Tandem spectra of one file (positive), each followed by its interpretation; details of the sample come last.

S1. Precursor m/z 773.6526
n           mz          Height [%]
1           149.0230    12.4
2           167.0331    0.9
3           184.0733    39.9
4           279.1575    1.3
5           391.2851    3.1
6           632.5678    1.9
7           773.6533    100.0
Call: SM 39:1;O2, C44H89N2O6P, [M+H]+; sphingomyelin by its class-specific fragments. Only the total of carbons and double bonds is known. Observed at 7.6 min.
Peak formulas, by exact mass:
m/z 149.0230 C8H5O3+
m/z 184.0733 C5H15NO4P+
m/z 773.6533 precursor

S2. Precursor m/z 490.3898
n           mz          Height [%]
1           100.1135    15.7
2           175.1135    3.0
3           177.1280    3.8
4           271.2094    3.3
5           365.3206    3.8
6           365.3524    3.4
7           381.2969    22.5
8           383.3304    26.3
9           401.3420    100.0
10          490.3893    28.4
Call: Ion formula C30H52NO4+; adduct and structure open. Observed at 3.7 min.
Peak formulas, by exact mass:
m/z 383.3304 C27H43O+ (loss of C3H9NO3)
m/z 401.3420 C27H45O2+ (loss of C3H7NO2)
m/z 490.3893 precursor

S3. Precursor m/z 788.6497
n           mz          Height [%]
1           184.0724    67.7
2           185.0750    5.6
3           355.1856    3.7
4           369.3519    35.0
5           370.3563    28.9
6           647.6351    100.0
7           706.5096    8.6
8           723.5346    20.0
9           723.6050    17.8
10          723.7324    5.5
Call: Ion formula C45H91NO7P+; adduct and structure open. Observed at 8.8 min.
Peak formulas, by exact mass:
m/z 184.0724 C5H15NO4P+
m/z 369.3519 C27H45+
m/z 647.6351 C43H83O3+ (loss of C2H8NO4P)
m/z 723.6050 C44H84O5P+ (loss of CH7NO2)

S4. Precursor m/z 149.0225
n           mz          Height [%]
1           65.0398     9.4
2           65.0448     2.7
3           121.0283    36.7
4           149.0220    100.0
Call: Ion formula C8H5O3+; adduct and structure open. Possibly formed in the source. Observed at 9.7 min.
Peak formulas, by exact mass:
m/z 121.0283 C7H5O2+ (loss of CO)
m/z 149.0220 precursor

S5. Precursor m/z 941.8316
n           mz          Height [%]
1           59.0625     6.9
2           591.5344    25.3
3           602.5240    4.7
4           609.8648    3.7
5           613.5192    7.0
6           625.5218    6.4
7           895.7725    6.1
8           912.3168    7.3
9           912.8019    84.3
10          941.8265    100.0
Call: Ion formula C59H109N2O6+; adduct and structure open. This ion alone may not settle the call. Observed at 10.6 min.
Peak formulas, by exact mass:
m/z 625.5218 C41H69O4+
m/z 895.7725 C58H103O6+ (loss of CH6N2)
m/z 912.8019 C58H106NO6+ (loss of CH3N)
m/z 941.8265 precursor

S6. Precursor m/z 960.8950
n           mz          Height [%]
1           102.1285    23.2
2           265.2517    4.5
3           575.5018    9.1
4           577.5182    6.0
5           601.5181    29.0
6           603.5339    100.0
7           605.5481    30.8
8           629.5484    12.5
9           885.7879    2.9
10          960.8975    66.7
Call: Ion formula C61H118NO6+; adduct and structure open. Observed at 10.7 min.
Peak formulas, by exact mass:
m/z 265.2517 C18H33O+
m/z 575.5018 C37H67O4+
m/z 577.5182 C37H69O4+
m/z 603.5339 C39H71O4+
m/z 605.5481 C39H73O4+
m/z 960.8975 precursor

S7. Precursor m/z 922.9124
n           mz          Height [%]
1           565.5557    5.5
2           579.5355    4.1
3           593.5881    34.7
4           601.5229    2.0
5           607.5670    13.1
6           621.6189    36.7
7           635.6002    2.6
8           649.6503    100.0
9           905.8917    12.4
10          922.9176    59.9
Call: Ion formula probably C59H120NO5+. Observed at 12.2 min.
Peak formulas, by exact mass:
m/z 565.5557 C37H73O3+
m/z 593.5881 C39H77O3+
m/z 621.6189 C41H81O3+
m/z 649.6503 C43H85O3+
m/z 905.8917 C59H117O5+ (loss of NH3)
m/z 922.9176 precursor

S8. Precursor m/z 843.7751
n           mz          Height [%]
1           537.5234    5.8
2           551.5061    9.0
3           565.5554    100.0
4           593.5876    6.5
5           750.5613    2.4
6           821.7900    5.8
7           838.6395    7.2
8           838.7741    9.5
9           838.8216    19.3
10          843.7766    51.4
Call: Ion formula probably C53H104NaO5+. Observed at 11.3 min.
Peak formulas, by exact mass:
m/z 537.5234 C35H69O3+
m/z 551.5061 C35H67O4+
m/z 565.5554 C37H73O3+
m/z 593.5876 C39H77O3+
m/z 843.7766 precursor

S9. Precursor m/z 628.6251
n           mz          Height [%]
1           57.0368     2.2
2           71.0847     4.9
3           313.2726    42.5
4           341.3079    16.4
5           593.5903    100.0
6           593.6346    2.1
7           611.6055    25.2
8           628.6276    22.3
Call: Likely formula C39H78O4 ([M+NH4]+, ion C39H82NO4+). Likely class: Glycerolipids. Observed at 9.4 min.
Peak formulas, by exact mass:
m/z 71.0847 C5H11+
m/z 313.2726 C19H37O3+
m/z 593.5903 C39H77O3+ (loss of H2O + NH3)
m/z 628.6276 precursor

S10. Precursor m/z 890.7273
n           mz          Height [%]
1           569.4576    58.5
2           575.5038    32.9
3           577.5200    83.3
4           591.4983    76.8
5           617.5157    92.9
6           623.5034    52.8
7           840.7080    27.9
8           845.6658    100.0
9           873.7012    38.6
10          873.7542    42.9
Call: Ion formula C57H96NO6+; adduct and structure open. Observed at 9.7 min.
Peak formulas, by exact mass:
m/z 569.4576 C37H61O4+
m/z 575.5038 C37H67O4+
m/z 577.5200 C37H69O4+
m/z 591.4983 C37H67O5+
m/z 617.5157 C39H69O5+
m/z 623.5034 C41H67O4+
m/z 840.7080 C53H94NO6+ (loss of C4H2)
m/z 845.6658 C55H89O6+ (loss of C2H7N)
m/z 873.7012 C57H93O6+ (loss of NH3)

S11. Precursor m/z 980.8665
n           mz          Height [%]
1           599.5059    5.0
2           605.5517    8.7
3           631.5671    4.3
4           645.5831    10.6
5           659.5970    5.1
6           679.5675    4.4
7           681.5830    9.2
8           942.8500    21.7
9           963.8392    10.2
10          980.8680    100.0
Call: Ion formula C63H114NO6+; adduct and structure open. Likely class: Glycerolipids. Observed at 10.9 min.
Peak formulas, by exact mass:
m/z 599.5059 C39H67O4+
m/z 605.5517 C39H73O4+
m/z 631.5671 C41H75O4+
m/z 645.5831 C42H77O4+
m/z 659.5970 C43H79O4+
m/z 679.5675 C45H75O4+
m/z 681.5830 C45H77O4+
m/z 942.8500 C60H112NO6+ (loss of C3H2)
m/z 963.8392 C63H111O6+ (loss of NH3)
m/z 980.8680 precursor

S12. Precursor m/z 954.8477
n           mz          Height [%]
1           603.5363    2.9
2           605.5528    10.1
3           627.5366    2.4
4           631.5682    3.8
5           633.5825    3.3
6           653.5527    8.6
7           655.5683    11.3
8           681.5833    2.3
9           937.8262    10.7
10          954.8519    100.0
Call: Level 3: TG 58:5 | C61H108O6 | [M+NH4]+. Observed at 10.8 min.
Peak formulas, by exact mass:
m/z 603.5363 C39H71O4+
m/z 605.5528 C39H73O4+
m/z 627.5366 C41H71O4+
m/z 631.5682 C41H75O4+
m/z 633.5825 C41H77O4+
m/z 653.5527 C43H73O4+
m/z 655.5683 C43H75O4+
m/z 681.5833 C45H77O4+
m/z 937.8262 C61H109O6+ (loss of NH3)
m/z 954.8519 precursor

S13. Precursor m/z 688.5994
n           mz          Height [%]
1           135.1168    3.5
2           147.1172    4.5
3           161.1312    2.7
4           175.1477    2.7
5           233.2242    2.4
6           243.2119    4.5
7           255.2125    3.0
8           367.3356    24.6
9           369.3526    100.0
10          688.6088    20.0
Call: Level 3: C47H74O2 | [M+NH4]+ | CE 20:5 or isomer. Observed at 10.5 min.
Peak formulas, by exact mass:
m/z 135.1168 C10H15+
m/z 147.1172 C11H15+
m/z 175.1477 C13H19+
m/z 243.2119 C18H27+
m/z 369.3526 C27H45+
m/z 688.6088 precursor

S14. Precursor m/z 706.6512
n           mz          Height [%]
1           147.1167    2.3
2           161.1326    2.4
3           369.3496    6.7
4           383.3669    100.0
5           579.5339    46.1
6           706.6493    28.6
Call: Ion formula C48H84NO2+; adduct and structure open. Observed at 11.0 min.
Peak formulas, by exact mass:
m/z 369.3496 C27H45+
m/z 383.3669 C28H47+
m/z 579.5339 C40H69NO+•
m/z 706.6493 precursor

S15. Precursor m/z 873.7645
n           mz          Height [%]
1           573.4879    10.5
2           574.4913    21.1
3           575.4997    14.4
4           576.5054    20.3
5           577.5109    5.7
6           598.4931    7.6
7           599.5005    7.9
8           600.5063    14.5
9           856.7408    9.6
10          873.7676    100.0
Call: Ion formula probably C54H101N2O6+. This ion alone may not settle the call. Observed at 10.1 min.
Peak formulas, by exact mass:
m/z 856.7408 C54H98NO6+ (loss of NH3)
m/z 873.7676 precursor

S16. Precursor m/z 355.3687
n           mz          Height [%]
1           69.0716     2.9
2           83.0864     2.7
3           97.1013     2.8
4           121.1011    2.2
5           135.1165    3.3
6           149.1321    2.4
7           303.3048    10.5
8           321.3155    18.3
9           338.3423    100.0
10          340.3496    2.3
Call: Ion formula probably C22H47N2O+. Observed at 4.5 min.
Peak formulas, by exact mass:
m/z 338.3423 C22H44NO+ (loss of NH3)

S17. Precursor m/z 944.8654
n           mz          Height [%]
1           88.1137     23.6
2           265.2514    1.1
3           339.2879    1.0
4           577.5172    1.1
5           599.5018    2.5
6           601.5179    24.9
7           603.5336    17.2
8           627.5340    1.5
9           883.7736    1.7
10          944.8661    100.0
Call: Likely formula C60H110O6 ([M+NH4]+, ion C60H114NO6+). Likely class: Glycerolipids. Observed at 10.5 min.
Peak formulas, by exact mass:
m/z 265.2514 C18H33O+
m/z 577.5172 C37H69O4+
m/z 601.5179 C39H69O4+
m/z 603.5336 C39H71O4+
m/z 944.8661 precursor

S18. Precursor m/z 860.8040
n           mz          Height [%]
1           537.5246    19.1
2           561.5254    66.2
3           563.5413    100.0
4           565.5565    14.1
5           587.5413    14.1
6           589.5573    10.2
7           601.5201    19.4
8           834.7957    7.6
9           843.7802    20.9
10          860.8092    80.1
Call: Ion formula C55H106NO5+; adduct and structure open. Observed at 10.9 min.
Peak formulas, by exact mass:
m/z 537.5246 C35H69O3+
m/z 561.5254 C37H69O3+
m/z 563.5413 C37H71O3+
m/z 565.5565 C37H73O3+
m/z 587.5413 C39H71O3+
m/z 589.5573 C39H73O3+
m/z 834.7957 C53H104NO5+ (loss of C2H2)
m/z 843.7802 C55H103O5+ (loss of NH3)
m/z 860.8092 precursor

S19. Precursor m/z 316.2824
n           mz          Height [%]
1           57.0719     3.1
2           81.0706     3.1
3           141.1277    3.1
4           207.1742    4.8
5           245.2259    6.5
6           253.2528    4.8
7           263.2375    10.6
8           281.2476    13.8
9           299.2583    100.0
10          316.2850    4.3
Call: Likely formula C18H34O3 ([M+NH4]+, ion C18H38NO3+). Observed at 1.0 min.
Peak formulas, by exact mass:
m/z 245.2259 C18H29+ (loss of H9NO3)
m/z 253.2528 C17H33O+ (loss of CH5NO2)
m/z 263.2375 C18H31O+ (loss of 2 H2O + NH3)
m/z 281.2476 C18H33O2+ (loss of H2O + NH3)
m/z 299.2583 C18H35O3+ (loss of NH3)
m/z 316.2850 precursor
Possible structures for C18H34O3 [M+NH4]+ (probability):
FA 18:1+1O, CCCCCCCCC1OC1CCCCCCCC(=O)O, p=0.23
10-Oxooctadecanoic acid, CCCCCCCCC(=O)CCCCCCCCC(=O)O, p=0.13
8-oxo-octadecanoic acid, CCCCCCCCCCC(=O)CCCCCCC(=O)O, p=0.03
none of these, p=0.61

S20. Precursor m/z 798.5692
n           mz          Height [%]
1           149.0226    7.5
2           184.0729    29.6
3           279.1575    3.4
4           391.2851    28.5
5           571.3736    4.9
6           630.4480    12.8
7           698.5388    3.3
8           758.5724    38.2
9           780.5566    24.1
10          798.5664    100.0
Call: Likely formula C44H80NO9P ([M+H]+, ion C44H81NO9P+). Likely class: Glycerophospholipids. Observed at 5.2 min.
Peak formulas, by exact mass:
m/z 149.0226 C8H5O3+
m/z 184.0729 C5H15NO4P+
m/z 279.1575 C16H23O4+
m/z 391.2851 C24H39O4+
m/z 571.3736 C31H56O7P+
m/z 630.4480 C34H65NO7P+ (loss of C10H16O2)
m/z 698.5388 C43H72NO6+ (loss of CH9O3P)
m/z 780.5566 C44H79NO8P+ (loss of H2O)
m/z 798.5664 precursor

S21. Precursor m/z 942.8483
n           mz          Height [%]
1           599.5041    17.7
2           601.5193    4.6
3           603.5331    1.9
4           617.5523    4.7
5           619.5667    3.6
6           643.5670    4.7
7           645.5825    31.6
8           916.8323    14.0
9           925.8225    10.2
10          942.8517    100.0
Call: Ion formula C60H112NO6+; adduct and structure open. Observed at 10.9 min.
Peak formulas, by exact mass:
m/z 599.5041 C39H67O4+
m/z 601.5193 C39H69O4+
m/z 603.5331 C39H71O4+
m/z 617.5523 C40H73O4+
m/z 619.5667 C40H75O4+
m/z 643.5670 C42H75O4+
m/z 645.5825 C42H77O4+
m/z 916.8323 C58H110NO6+ (loss of C2H2)
m/z 925.8225 C60H109O6+ (loss of NH3)
m/z 942.8517 precursor

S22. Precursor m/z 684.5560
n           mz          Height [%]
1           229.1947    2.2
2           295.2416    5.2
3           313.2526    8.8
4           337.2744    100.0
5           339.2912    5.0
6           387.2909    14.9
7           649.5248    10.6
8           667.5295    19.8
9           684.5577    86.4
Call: diacylglycerol; DG 18:2_22:5; C43H70O5; [M+NH4]+. Observed at 7.5 min.
Peak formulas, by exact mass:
m/z 295.2416 C22H31+
m/z 313.2526 C22H33O+
m/z 337.2744 C21H37O3+
m/z 339.2912 C21H39O3+
m/z 387.2909 C25H39O3+
m/z 667.5295 C43H71O5+ (loss of NH3)
m/z 684.5577 precursor

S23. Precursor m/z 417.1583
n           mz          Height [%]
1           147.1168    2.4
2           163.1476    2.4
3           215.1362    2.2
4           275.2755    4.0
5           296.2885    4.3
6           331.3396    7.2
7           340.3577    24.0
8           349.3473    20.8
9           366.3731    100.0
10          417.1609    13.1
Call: Unknown. Observed at 5.4 min.

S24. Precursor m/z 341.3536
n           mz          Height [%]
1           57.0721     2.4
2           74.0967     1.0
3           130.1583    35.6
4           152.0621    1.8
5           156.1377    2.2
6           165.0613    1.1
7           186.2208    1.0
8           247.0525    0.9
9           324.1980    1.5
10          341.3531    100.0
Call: Likely formula C21H44N2O ([M+H]+, ion C21H45N2O+). Likely class: Organic carbonic acids and derivatives. Observed at 3.9 min.
Peak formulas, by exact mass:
m/z 130.1583 C8H20N+
m/z 156.1377 C9H18NO+ (loss of C12H27N)
m/z 341.3531 precursor
Possible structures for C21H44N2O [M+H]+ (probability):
1,1-dibutyl-3-dodecylurea, CCCCCCCCCCCCNC(=O)N(CCCC)CCCC, p=0.46
none of these, p=0.54

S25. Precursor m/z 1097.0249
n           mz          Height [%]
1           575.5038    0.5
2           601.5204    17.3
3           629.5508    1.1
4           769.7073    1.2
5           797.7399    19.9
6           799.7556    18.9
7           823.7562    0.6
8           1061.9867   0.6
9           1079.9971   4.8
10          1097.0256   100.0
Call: Likely formula C71H130O6 ([M+NH4]+, ion C71H134NO6+). Observed at 12.4 min.
Peak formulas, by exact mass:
m/z 629.5508 C41H73O4+
m/z 769.7073 C51H93O4+
m/z 797.7399 C53H97O4+
m/z 799.7556 C53H99O4+
m/z 1079.9971 C71H131O6+ (loss of NH3)
m/z 1097.0256 precursor

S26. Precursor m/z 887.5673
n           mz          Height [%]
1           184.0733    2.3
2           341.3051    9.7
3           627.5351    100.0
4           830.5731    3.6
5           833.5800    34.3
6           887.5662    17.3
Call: Likely formula C47H83O13P ([M+H]+, ion C47H84O13P+). Observed at 5.9 min.
Peak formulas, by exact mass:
m/z 341.3051 C21H41O3+
m/z 627.5351 C41H71O4+
m/z 887.5662 precursor

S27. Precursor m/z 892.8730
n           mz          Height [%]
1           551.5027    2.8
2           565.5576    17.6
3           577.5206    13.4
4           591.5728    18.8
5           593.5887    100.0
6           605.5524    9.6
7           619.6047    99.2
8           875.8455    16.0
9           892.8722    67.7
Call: Ion formula C57H114NO5+; adduct and structure open. Likely class: Glycerolipids. Observed at 11.5 min.
Peak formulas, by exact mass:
m/z 565.5576 C37H73O3+
m/z 591.5728 C39H75O3+
m/z 593.5887 C39H77O3+
m/z 619.6047 C41H79O3+
m/z 875.8455 C57H111O5+ (loss of NH3)
m/z 892.8722 precursor

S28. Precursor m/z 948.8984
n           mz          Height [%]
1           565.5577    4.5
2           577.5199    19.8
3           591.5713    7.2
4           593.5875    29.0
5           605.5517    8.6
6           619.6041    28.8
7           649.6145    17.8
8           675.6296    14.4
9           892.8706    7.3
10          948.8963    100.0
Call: Ion formula C60H118NO6+; adduct and structure open. Observed at 11.5 min.
Peak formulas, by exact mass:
m/z 565.5577 C37H73O3+
m/z 577.5199 C37H69O4+
m/z 591.5713 C39H75O3+
m/z 593.5875 C39H77O3+
m/z 605.5517 C39H73O4+
m/z 619.6041 C41H79O3+
m/z 649.6145 C42H81O4+
m/z 675.6296 C44H83O4+
m/z 892.8706 C57H114NO5+ (loss of C3H4O)
m/z 948.8963 precursor

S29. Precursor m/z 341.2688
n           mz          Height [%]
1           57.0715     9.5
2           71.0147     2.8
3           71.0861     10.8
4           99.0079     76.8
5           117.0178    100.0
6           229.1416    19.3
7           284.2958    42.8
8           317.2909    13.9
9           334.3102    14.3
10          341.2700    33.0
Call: Likely formula C20H36O4 ([M+H]+, ion C20H37O4+). Observed at 3.5 min.
Peak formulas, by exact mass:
m/z 71.0861 C5H11+
m/z 99.0079 C4H3O3+
m/z 117.0178 C4H5O4+
m/z 341.2700 precursor
Possible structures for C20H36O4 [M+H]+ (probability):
Bis(2-ethylhexyl), CCCCC(CC)COC(=O)C=CC(=O)OCC(CC)CCCC, p=0.24
2-Butenedioic acid (2Z)-, dioctyl ester, CCCCCCCCOC(=O)C=CC(=O)OCCCCCCCC, p=0.20
bis(2,4,4-trimethylpentyl) (E)-but-2-enedioate, CC(COC(=O)C=CC(=O)OCC(C)CC(C)(C)C)CC(C)(C)C, p=0.07
bis(6-methylheptyl) (Z)-but-2-enedioate, CC(C)CCCCCOC(=O)C=CC(=O)OCCCCCC(C)C, p=0.06
none of these, p=0.43

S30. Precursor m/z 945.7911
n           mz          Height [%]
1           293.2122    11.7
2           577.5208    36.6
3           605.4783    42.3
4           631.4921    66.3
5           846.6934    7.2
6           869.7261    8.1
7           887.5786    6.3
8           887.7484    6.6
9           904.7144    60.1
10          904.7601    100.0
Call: Ion formula C57H105N2O8+; adduct and structure open. This ion alone may not settle the call. Observed at 9.1 min.
Peak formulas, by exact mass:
m/z 293.2122 C18H29O3+
m/z 577.5208 C37H69O4+
m/z 846.6934 C55H92NO5+ (loss of C2H13NO3)
m/z 869.7261 C55H97O7+ (loss of C2H8N2O)
m/z 887.7484 C54H99N2O7+ (loss of C3H6O)
m/z 904.7601 C55H102NO8+ (loss of C2H3N)

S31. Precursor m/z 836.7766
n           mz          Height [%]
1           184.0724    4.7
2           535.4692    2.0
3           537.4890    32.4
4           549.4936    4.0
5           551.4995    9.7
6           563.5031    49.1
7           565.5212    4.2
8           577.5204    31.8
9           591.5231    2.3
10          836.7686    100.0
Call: Likely formula C52H98O6 ([M+NH4]+, ion C52H102NO6+). Observed at 10.5 min.
Peak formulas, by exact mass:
m/z 535.4692 C34H63O4+
m/z 537.4890 C34H65O4+
m/z 563.5031 C36H67O4+
m/z 565.5212 C36H69O4+
m/z 577.5204 C37H69O4+
m/z 836.7686 precursor

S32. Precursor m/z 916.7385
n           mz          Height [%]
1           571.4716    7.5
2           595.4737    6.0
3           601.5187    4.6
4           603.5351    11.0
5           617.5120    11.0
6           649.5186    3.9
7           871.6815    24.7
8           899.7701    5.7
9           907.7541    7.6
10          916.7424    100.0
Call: Likely formula C59H94O6 ([M+NH4]+, ion C59H98NO6+). Observed at 9.8 min.
Peak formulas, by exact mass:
m/z 571.4716 C37H63O4+
m/z 595.4737 C39H63O4+
m/z 601.5187 C39H69O4+
m/z 603.5351 C39H71O4+
m/z 617.5120 C39H69O5+
m/z 649.5186 C43H69O4+
m/z 871.6815 C57H91O6+ (loss of C2H7N)
m/z 916.7424 precursor

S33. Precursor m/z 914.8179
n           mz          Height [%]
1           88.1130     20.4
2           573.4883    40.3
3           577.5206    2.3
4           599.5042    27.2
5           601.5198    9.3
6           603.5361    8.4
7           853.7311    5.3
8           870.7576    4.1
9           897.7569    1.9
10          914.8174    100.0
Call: Ion formula C58H108NO6+; adduct and structure open. Observed at 10.0 min.
Peak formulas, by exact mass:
m/z 573.4883 C37H65O4+
m/z 577.5206 C37H69O4+
m/z 599.5042 C39H67O4+
m/z 601.5198 C39H69O4+
m/z 603.5361 C39H71O4+
m/z 870.7576 C55H100NO6+ (loss of C3H8)
m/z 914.8174 precursor

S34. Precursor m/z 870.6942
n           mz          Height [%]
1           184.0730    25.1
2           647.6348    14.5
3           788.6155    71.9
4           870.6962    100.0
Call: Lipid PC 42:2 (C50H96NO8P, [M+H]+); chains and positions are not fixed. Observed at 8.8 min.
Peak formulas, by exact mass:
m/z 184.0730 C5H15NO4P+
m/z 647.6348 C43H83O3+
m/z 788.6155 C44H87NO8P+ (loss of C6H10)
m/z 870.6962 precursor

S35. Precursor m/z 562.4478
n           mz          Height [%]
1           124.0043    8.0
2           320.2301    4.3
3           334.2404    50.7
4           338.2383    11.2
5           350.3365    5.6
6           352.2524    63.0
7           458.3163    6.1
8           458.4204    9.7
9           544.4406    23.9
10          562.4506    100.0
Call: Likely formula C31H63NO5S ([M+H]+, ion C31H64NO5S+). Observed at 4.2 min.
Peak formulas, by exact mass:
m/z 334.2404 C17H36NO3S+
m/z 338.2383 C16H36NO4S+
m/z 352.2524 C17H38NO4S+
m/z 458.4204 C27H56NO4+ (loss of C4H8OS)
m/z 544.4406 C31H62NO4S+ (loss of H2O)
m/z 562.4506 precursor
Possible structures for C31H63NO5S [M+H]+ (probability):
3-hydroxy-2-(tetradecanoylamino)heptadecane-1-sulfonic acid, CCCCCCCCCCCCCCC(O)C(CS(=O)(=O)O)NC(=O)CCCCCCCCCCCCC, p=0.25
3-hydroxy-2-(pentadecanoylamino)hexadecane-1-sulfonic acid, CCCCCCCCCCCCCCC(=O)NC(CS(=O)(=O)O)C(O)CCCCCCCCCCCCC, p=0.16
none of these, p=0.59

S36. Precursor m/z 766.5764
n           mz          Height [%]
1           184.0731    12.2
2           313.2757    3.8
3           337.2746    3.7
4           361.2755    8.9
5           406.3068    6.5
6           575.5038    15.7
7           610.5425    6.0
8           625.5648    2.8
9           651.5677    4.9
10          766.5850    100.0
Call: The ion is best explained as C44H81NO7P+. Observed at 7.6 min.
Peak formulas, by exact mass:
m/z 184.0731 C5H15NO4P+
m/z 313.2757 C19H37O3+
m/z 337.2746 C21H37O3+
m/z 361.2755 C23H37O3+
m/z 406.3068 C21H45NO4P+
m/z 575.5038 C37H67O4+ (loss of C7H14NO3P)

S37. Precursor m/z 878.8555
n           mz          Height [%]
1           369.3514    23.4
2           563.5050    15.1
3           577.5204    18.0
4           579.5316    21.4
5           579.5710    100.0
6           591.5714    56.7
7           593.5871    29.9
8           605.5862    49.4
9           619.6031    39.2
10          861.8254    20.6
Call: Likely formula C56H108O5 ([M+NH4]+, ion C56H112NO5+). Observed at 11.4 min.
Peak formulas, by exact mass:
m/z 369.3514 C27H45+
m/z 579.5316 C37H71O4+
m/z 579.5710 C38H75O3+
m/z 591.5714 C39H75O3+
m/z 593.5871 C39H77O3+
m/z 605.5862 C40H77O3+
m/z 619.6031 C41H79O3+
m/z 861.8254 C56H109O5+ (loss of NH3)

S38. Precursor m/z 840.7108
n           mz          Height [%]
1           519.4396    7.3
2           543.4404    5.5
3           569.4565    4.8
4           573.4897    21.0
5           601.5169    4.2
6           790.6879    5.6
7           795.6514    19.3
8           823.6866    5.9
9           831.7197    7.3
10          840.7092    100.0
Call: Ion formula C53H94NO6+; adduct and structure open. Likely class: Glycerolipids. Observed at 9.7 min.
Peak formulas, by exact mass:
m/z 519.4396 C33H59O4+
m/z 543.4404 C35H59O4+
m/z 569.4565 C37H61O4+
m/z 573.4897 C37H65O4+
m/z 601.5169 C39H69O4+
m/z 790.6879 C49H92NO6+ (loss of C4H2)
m/z 795.6514 C51H87O6+ (loss of C2H7N)
m/z 823.6866 C53H91O6+ (loss of NH3)
m/z 840.7092 precursor

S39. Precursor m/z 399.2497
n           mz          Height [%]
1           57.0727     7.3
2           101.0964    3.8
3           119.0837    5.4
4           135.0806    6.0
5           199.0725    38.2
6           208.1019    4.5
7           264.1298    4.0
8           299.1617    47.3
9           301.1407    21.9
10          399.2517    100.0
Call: [M+H]+ of C18H39O7P. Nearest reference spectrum Tri(butoxyethyl)phosphate, O(CCOCCCC)P(=O)(OCCOCCCC)OCCOCCCC; the fit is partial, so an isomer is as likely. The spectrum does not separate it from CCCCOC(C)OP(=O)(OC(C)OCCCC)OC(C)OCCCC. Observed at 1.2 min.
Peak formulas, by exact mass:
m/z 101.0964 C6H13O+
m/z 199.0725 C6H16O5P+
m/z 299.1617 C12H28O6P+ (loss of C6H12O)
m/z 399.2517 precursor

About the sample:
Species: Mus musculus
This injection: time: 10 months; material: plasma; treatment: maternal control diet plus BPA
Dataset: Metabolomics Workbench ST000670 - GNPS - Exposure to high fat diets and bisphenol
